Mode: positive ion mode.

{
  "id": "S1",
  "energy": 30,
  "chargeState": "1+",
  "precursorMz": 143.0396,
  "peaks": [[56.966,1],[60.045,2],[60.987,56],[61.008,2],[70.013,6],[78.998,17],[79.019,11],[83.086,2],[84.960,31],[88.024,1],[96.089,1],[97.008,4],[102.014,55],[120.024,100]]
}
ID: Unknown. RT = 5.0 min

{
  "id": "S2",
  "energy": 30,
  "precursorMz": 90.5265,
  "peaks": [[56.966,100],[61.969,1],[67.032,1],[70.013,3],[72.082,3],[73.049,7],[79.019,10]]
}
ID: No confident match or formula. RT = 5.0 min

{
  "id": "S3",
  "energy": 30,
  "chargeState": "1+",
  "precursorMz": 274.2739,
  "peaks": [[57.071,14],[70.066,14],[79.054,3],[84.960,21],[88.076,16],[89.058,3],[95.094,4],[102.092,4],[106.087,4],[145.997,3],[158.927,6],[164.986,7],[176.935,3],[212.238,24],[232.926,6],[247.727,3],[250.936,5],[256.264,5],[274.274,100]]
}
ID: The ion is C16H36NO2+. Likely class: Fatty Acyls. RT = 4.9 min.
Peak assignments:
  57.071: C4H9+
  79.054: C6H7+
  212.238: C14H30N+ loss of C2H6O2
  256.264: C16H34NO+ loss of H2O
  274.274: C16H36NO2+ (precursor)

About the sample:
Source: Homo sapiens
Acquired on: Thermo Q Exactive Orbitrap
This injection: method: positive mode, reversed phase; time: 24 h; material: cultured cells; strain: 5637 bladder cancer cell line; treatment: Hypoxia plus glucose restriction; sample source: T24 cells
Data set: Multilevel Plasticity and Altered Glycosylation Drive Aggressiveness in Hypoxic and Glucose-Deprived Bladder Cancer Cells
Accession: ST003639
